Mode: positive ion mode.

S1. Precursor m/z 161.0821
161.082/100% <precursor>; 121.064/32% <C6H7N3+•>; 120.056/25% <C6H6N3+ (loss of C2H3N)>; 134.071/19% <C7H8N3+ (loss of HCN)>; 119.957/12%; 93.045/8% <C5H5N2+ (loss of C3H4N2)>; 72.909/7%; 62.970/7%
Interpretation: Ion formula C8H9N4+; adduct and structure open. Estimated probability 1.00. Elutes at 15.6 min.

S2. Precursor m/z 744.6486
367.336/100% <C27H43+>; 385.347/46% <C27H45O+>; 279.231/25% <C18H31O2+>; 184.074/14% <C9H12O4+•>; 159.117/13% <C12H15+>; 133.102/9% <C10H13+>; 71.086/8% <C5H11+>; 354.835/7%;
180.794/7%; 255.210/7% <C19H27+>; 652.490/7%; 156.137/6%; 135.116/6% <C10H15+>
Interpretation: Level 4: C47H86NO5+. Elutes at 15.9 min.

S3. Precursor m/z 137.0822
137.082/100% <precursor>; 110.071/28% <C5H8N3+ (loss of HCN)>; 96.056/22% <C4H6N3+ (loss of C2H3N)>; 81.070/15%; 95.085/13%; 95.060/11% <C5H7N2+ (loss of CH2N2)>; 68.049/8% <C4H6N+ (loss of C2H3N3)>; 55.042/7%;
97.064/7%; 54.034/7% <C3H4N+ (loss of C3H5N3)>; 50.030/5%
Interpretation: Ion formula C6H9N4+; adduct and structure open. Estimated probability 1.00. Elutes at 16.1 min.

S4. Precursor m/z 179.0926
179.093/100% <precursor>; 56.013/96% <C2H2NO+>; 97.040/75% <C4H5N2O+ (loss of C4H6N2)>; 137.082/69% <C6H9N4+ (loss of C2H2O)>; 95.060/14% <C5H7N2+ (loss of C3H4N2O)>; 164.042/12%; 138.102/12%; 85.979/11%;
56.936/9%
Interpretation: Ion formula C8H11N4O+; adduct and structure open. Estimated probability 0.93. Elutes at 16.2 min.

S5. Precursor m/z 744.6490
367.336/100% <C27H43+>; 385.346/37% <C27H45O+>; 279.232/20% <C18H31O2+>; 159.117/15% <C12H15+>; 184.074/12% <C9H12O4+•>; 706.584/8%; 95.086/8% <C7H11+>; 352.388/8%;
147.117/7% <C11H15+>; 133.100/7%; 135.117/7% <C10H15+>; 103.931/7%; 81.070/7% <C6H9+>; 163.148/6% <C12H19+>; 337.393/6%; 84.940/6%
Interpretation: C47H86NO5+ fits the precursor and fragments; [M+NH4]+ of C47H82O5. Structure not assigned. Elutes at 16.4 min.

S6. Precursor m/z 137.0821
137.082/100% <precursor>; 110.071/27% <C5H8N3+ (loss of HCN)>; 96.056/26% <C4H6N3+ (loss of C2H3N)>; 95.085/15%; 81.070/10%; 97.064/9%; 95.060/9% <C5H7N2+ (loss of CH2N2)>; 55.042/8%;
54.034/7% <C3H4N+ (loss of C3H5N3)>; 81.045/5% <C4H5N2+ (loss of C2H4N2)>; 84.055/4% <C3H6N3+ (loss of C3H3N)>; 96.063/4%; 83.083/3%
Interpretation: Ion formula C6H9N4+; adduct and structure open. Estimated probability 1.00. Elutes at 16.7 min.

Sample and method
Organism: Homo sapiens
Method: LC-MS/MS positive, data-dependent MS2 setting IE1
Material: saliva
Dataset: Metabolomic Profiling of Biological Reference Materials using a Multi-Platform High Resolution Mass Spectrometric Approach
